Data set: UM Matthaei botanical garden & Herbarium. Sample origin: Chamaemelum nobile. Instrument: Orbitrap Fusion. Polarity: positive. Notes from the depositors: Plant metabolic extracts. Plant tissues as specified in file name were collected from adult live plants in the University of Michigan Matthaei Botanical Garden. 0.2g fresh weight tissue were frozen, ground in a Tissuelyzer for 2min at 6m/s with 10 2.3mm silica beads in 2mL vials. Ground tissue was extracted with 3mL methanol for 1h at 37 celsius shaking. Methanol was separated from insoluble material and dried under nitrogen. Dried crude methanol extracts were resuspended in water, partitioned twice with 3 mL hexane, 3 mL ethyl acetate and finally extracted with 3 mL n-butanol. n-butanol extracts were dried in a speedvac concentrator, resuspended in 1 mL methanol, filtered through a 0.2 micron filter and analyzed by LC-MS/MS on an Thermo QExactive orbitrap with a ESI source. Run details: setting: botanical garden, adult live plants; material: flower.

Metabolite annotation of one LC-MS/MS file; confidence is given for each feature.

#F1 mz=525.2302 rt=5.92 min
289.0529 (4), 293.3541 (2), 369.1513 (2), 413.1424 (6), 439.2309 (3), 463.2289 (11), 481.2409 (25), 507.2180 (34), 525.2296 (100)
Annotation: Likely formula C24H38O11 ([M+Na]+, ion C24H38NaO11+). Confidence 0.94.
Peak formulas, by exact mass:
- 289.0529: C9H14NaO9+
- 369.1513: C16H26NaO8+
- 413.1424: C17H26NaO10+
- 439.2309: C21H36NaO8+ (loss of C3H2O3)
- 463.2289: C23H36NaO8+ (loss of CH2O3)
- 481.2409: C23H38NaO9+ (loss of CO2)
- 507.2180: C24H36NaO10+ (loss of H2O)
- 525.2296: C24H38NaO11+ precursor

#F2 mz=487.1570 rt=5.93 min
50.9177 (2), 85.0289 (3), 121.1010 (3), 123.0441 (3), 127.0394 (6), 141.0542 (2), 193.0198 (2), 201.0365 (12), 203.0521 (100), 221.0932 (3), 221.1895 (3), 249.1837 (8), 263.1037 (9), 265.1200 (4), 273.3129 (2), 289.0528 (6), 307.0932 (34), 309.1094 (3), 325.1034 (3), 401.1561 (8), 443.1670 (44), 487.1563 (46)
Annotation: Likely formula C23H28O10 ([M+Na]+, ion C23H28NaO10+). Class: Fatty Acyls. Confidence 0.95.
Peak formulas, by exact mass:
- 127.0394: C6H7O3+
- 201.0365: C6H10NaO6+
- 203.0521: C6H12NaO6+
- 263.1037: C16H16NaO2+
- 265.1200: C16H18NaO2+
- 289.0528: C9H14NaO9+
- 307.0932: C17H16NaO4+
- 401.1561: C20H26NaO7+ (loss of C3H2O3)
- 443.1670: C22H28NaO8+ (loss of CO2)
- 487.1563: C23H28NaO10+ precursor
Structure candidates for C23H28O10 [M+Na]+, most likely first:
- 46% CC#CC#CC#CC=CCCC(CCOC(=O)CC(=O)O)OC1OC(CO)C(O)C(O)C1O
- 54% none of these

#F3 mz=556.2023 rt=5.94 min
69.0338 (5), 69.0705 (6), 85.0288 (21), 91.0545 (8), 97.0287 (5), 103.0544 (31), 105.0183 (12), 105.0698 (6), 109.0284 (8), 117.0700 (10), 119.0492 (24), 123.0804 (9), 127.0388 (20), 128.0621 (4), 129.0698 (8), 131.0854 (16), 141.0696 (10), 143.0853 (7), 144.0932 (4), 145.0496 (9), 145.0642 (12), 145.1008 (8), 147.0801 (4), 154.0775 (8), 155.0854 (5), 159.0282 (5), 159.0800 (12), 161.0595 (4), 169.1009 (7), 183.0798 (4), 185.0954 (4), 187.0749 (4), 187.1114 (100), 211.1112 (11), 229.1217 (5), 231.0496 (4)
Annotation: Likely formula C25H30O13 ([M+NH4]+, ion C25H34NO13+). Confidence 0.98.
Peak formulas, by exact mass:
- 69.0338: C4H5O+
- 69.0705: C5H9+
- 85.0288: C4H5O2+
- 91.0545: C7H7+
- 97.0287: C5H5O2+
- 103.0544: C8H7+
- 105.0183: C3H5O4+
- 105.0698: C8H9+
- 109.0284: C6H5O2+
- 117.0700: C9H9+
- 119.0492: C8H7O+
- 123.0804: C8H11O+
- 127.0388: C6H7O3+
- 129.0698: C10H9+
- 131.0854: C10H11+
- 141.0696: C11H9+
- 143.0853: C11H11+
- 145.0496: C6H9O4+
- 145.0642: C10H9O+
- 145.1008: C11H13+
- 147.0801: C10H11O+
- 155.0854: C12H11+
- 159.0282: C6H7O5+
- 159.0800: C11H11O+
- 169.1009: C13H13+
- 183.0798: C13H11O+
- 185.0954: C13H13O+
- 187.1114: C13H15O+
- 211.1112: C15H15O+
- 229.1217: C15H17O2+
- 231.0496: C9H11O7+

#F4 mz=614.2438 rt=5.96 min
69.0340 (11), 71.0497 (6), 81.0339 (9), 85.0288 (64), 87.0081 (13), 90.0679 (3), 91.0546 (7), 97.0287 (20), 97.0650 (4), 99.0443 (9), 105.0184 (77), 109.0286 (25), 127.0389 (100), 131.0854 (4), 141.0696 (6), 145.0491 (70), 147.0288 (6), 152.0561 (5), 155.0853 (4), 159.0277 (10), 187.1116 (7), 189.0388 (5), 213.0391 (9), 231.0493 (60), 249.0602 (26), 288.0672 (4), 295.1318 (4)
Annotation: Likely formula C28H36O14 ([M+NH4]+, ion C28H40NO14+). Confidence 0.90.
Peak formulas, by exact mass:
- 69.0340: C4H5O+
- 71.0497: C4H7O+
- 81.0339: C5H5O+
- 85.0288: C4H5O2+
- 87.0081: C3H3O3+
- 91.0546: C7H7+
- 97.0287: C5H5O2+
- 99.0443: C5H7O2+
- 105.0184: C3H5O4+
- 109.0286: C6H5O2+
- 127.0389: C6H7O3+
- 131.0854: C10H11+
- 141.0696: C11H9+
- 145.0491: C6H9O4+
- 147.0288: C5H7O5+
- 152.0561: C4H10NO5+
- 155.0853: C12H11+
- 187.1116: C13H15O+
- 189.0388: C7H9O6+
- 213.0391: C9H9O6+
- 231.0493: C9H11O7+
- 249.0602: C9H13O8+
- 295.1318: C19H19O3+

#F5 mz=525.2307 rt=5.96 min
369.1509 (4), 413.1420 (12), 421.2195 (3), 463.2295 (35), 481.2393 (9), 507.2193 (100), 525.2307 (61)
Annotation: Likely formula C24H38O11 ([M+Na]+, ion C24H38NaO11+). Confidence 0.91.
Peak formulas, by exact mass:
- 413.1420: C17H26NaO10+
- 463.2295: C23H36NaO8+ (loss of CH2O3)
- 481.2393: C23H38NaO9+ (loss of CO2)
- 507.2193: C24H36NaO10+ (loss of H2O)
- 525.2307: C24H38NaO11+ precursor

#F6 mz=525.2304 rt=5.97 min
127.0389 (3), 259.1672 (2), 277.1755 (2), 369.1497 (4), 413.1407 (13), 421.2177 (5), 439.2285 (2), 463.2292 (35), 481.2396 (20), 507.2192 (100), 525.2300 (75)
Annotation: Likely formula C24H38O11 ([M+Na]+, ion C24H38NaO11+). Confidence 0.93.
Peak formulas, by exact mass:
- 413.1407: C17H26NaO10+
- 463.2292: C23H36NaO8+ (loss of CH2O3)
- 481.2396: C23H38NaO9+ (loss of CO2)
- 507.2192: C24H36NaO10+ (loss of H2O)
- 525.2300: C24H38NaO11+ precursor

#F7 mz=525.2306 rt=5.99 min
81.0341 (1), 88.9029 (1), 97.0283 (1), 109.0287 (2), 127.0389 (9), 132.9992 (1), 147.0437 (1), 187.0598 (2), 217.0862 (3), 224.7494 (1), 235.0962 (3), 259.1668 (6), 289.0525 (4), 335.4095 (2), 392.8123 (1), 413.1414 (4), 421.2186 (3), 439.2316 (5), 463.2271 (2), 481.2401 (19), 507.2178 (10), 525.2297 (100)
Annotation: Likely formula C24H38O11 ([M+Na]+, ion C24H38NaO11+). Confidence 0.95.
Peak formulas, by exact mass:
- 81.0341: C5H5O+
- 97.0283: C5H5O2+
- 109.0287: C6H5O2+
- 127.0389: C6H7O3+
- 147.0437: C9H7O2+
- 187.0598: C8H11O5+
- 217.0862: C13H13O3+
- 235.0962: C13H15O4+
- 259.1668: C15H24NaO2+
- 289.0525: C9H14NaO9+
- 413.1414: C17H26NaO10+
- 421.2186: C21H34NaO7+
- 439.2316: C21H36NaO8+ (loss of C3H2O3)
- 481.2401: C23H38NaO9+ (loss of CO2)
- 525.2297: C24H38NaO11+ precursor

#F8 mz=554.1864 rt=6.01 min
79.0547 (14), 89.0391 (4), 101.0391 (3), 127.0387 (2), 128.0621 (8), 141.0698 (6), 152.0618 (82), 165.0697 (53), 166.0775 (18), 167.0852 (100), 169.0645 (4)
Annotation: Likely formula C25H28O13 ([M+NH4]+, ion C25H32NO13+). Another ion of the same compound would help confirm this. Confidence 0.88.
Peak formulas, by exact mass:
- 79.0547: C6H7+
- 89.0391: C7H5+
- 141.0698: C11H9+
- 152.0618: C12H8+•
- 165.0697: C13H9+
- 166.0775: C13H10+•
- 167.0852: C13H11+
- 169.0645: C12H9O+

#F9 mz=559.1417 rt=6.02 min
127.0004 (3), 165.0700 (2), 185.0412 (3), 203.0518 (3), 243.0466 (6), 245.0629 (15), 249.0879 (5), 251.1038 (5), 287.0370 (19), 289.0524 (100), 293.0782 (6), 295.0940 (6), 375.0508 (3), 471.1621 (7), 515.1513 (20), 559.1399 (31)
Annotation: Likely formula C25H28O13 ([M+Na]+, ion C25H28NaO13+). Confidence 0.93.
Peak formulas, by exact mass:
- 243.0466: C8H12NaO7+
- 245.0629: C8H14NaO7+
- 249.0879: C15H14NaO2+
- 251.1038: C15H16NaO2+
- 287.0370: C9H12NaO9+
- 289.0524: C9H14NaO9+
- 293.0782: C16H14NaO4+
- 295.0940: C16H16NaO4+
- 471.1621: C23H28NaO9+ (loss of C2O4)
- 515.1513: C24H28NaO11+ (loss of CO2)
- 559.1399: C25H28NaO13+ precursor

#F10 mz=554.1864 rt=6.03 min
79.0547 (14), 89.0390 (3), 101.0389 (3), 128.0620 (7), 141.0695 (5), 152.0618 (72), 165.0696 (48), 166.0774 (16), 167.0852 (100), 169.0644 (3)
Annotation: Likely formula C25H28O13 ([M+NH4]+, ion C25H32NO13+). Another ion of the same compound would help confirm this. Confidence 0.88.
Peak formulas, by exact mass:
- 79.0547: C6H7+
- 141.0695: C11H9+
- 152.0618: C12H8+•
- 165.0696: C13H9+
- 166.0774: C13H10+•
- 167.0852: C13H11+

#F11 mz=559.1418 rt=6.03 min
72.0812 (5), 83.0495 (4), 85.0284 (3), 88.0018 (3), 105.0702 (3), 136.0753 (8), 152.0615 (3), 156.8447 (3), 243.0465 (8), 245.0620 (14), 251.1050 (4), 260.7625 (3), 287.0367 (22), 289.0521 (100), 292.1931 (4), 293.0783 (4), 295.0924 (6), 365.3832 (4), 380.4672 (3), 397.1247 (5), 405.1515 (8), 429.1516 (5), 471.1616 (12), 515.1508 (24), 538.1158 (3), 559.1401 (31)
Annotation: Likely formula C25H28O13 ([M+Na]+, ion C25H28NaO13+). Confidence 0.91.
Peak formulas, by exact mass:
- 243.0465: C8H12NaO7+
- 251.1050: C15H16NaO2+
- 287.0367: C9H12NaO9+
- 289.0521: C9H14NaO9+
- 397.1247: C20H22NaO7+
- 429.1516: C21H26NaO8+
- 471.1616: C23H28NaO9+ (loss of C2O4)
- 515.1508: C24H28NaO11+ (loss of CO2)
- 559.1401: C25H28NaO13+ precursor

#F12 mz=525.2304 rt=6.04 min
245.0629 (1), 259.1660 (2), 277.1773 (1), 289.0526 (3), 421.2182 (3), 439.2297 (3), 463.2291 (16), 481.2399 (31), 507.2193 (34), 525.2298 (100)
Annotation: Likely formula C24H38O11 ([M+Na]+, ion C24H38NaO11+). Confidence 0.95.
Peak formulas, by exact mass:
- 259.1660: C15H24NaO2+
- 289.0526: C9H14NaO9+
- 421.2182: C21H34NaO7+
- 439.2297: C21H36NaO8+ (loss of C3H2O3)
- 463.2291: C23H36NaO8+ (loss of CH2O3)
- 481.2399: C23H38NaO9+ (loss of CO2)
- 507.2193: C24H36NaO10+ (loss of H2O)
- 525.2298: C24H38NaO11+ precursor

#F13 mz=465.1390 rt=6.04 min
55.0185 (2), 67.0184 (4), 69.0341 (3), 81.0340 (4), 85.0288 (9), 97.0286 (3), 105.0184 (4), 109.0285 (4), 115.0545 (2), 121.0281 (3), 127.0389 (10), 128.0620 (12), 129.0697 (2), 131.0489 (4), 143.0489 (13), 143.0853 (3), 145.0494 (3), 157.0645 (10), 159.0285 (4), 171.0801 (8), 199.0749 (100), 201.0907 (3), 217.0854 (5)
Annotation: The ion is C22H25O11+. Confidence 1.00.
Peak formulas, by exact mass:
- 85.0288: C4H5O2+
- 109.0285: C6H5O2+
- 127.0389: C6H7O3+
- 128.0620: C10H8+•
- 131.0489: C9H7O+
- 143.0489: C10H7O+
- 157.0645: C11H9O+
- 159.0285: C6H7O5+
- 171.0801: C12H11O+
- 199.0749: C13H11O2+
- 217.0854: C13H13O3+

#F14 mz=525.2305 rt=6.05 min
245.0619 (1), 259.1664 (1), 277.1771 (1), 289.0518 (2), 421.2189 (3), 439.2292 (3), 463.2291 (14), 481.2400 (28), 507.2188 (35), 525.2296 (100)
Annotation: Likely formula C24H38O11 ([M+Na]+, ion C24H38NaO11+). Confidence 0.95.
Peak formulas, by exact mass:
- 289.0518: C9H14NaO9+
- 421.2189: C21H34NaO7+
- 439.2292: C21H36NaO8+ (loss of C3H2O3)
- 463.2291: C23H36NaO8+ (loss of CH2O3)
- 481.2400: C23H38NaO9+ (loss of CO2)
- 507.2188: C24H36NaO10+ (loss of H2O)
- 525.2296: C24H38NaO11+ precursor

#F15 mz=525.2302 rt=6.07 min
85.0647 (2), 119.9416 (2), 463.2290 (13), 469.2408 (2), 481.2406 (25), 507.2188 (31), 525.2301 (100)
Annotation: Likely formula C24H38O11 ([M+Na]+, ion C24H38NaO11+). Confidence 0.94.
Peak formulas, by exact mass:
- 85.0647: C5H9O+
- 463.2290: C23H36NaO8+ (loss of CH2O3)
- 469.2408: C22H38NaO9+ (loss of C2O2)
- 481.2406: C23H38NaO9+ (loss of CO2)
- 507.2188: C24H36NaO10+ (loss of H2O)
- 525.2301: C24H38NaO11+ precursor

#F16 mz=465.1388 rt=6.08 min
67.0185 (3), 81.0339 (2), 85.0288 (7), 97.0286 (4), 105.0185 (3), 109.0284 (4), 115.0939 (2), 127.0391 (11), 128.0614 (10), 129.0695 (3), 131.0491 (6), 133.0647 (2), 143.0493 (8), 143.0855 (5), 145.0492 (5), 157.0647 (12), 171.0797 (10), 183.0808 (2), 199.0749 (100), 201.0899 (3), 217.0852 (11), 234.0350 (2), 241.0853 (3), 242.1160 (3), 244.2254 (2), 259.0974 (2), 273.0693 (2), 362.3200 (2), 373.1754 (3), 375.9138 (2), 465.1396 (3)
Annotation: The ion is C22H25O11+. Confidence 1.00.
Peak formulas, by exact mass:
- 85.0288: C4H5O2+
- 97.0286: C5H5O2+
- 127.0391: C6H7O3+
- 128.0614: C10H8+•
- 131.0491: C9H7O+
- 143.0493: C10H7O+
- 143.0855: C11H11+
- 145.0492: C6H9O4+
- 157.0647: C11H9O+
- 171.0797: C12H11O+
- 199.0749: C13H11O2+
- 217.0852: C13H13O3+
- 465.1396: C22H25O11+ precursor

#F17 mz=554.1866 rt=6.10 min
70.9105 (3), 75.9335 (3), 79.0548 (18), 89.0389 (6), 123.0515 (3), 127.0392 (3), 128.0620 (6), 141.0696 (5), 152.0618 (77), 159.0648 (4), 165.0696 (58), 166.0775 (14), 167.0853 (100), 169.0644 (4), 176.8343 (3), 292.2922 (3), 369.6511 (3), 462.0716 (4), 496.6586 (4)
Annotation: Level 4: C25H28O13 | [M+NH4]+.
Peak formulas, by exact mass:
- 79.0548: C6H7+
- 89.0389: C7H5+
- 141.0696: C11H9+
- 152.0618: C12H8+•
- 165.0696: C13H9+
- 166.0775: C13H10+•
- 167.0853: C13H11+
- 169.0644: C12H9O+

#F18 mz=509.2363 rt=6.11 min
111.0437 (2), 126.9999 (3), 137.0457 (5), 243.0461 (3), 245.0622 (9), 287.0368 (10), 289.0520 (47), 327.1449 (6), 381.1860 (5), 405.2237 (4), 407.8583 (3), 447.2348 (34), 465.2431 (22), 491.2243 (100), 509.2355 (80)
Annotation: Likely formula C24H38O10 ([M+Na]+, ion C24H38NaO10+). Confidence 0.97.
Peak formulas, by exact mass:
- 245.0622: C8H14NaO7+
- 287.0368: C9H12NaO9+
- 289.0520: C9H14NaO9+
- 327.1449: C16H23O7+
- 405.2237: C21H34NaO6+
- 447.2348: C23H36NaO7+ (loss of CH2O3)
- 491.2243: C24H36NaO9+ (loss of H2O)
- 509.2355: C24H38NaO10+ precursor
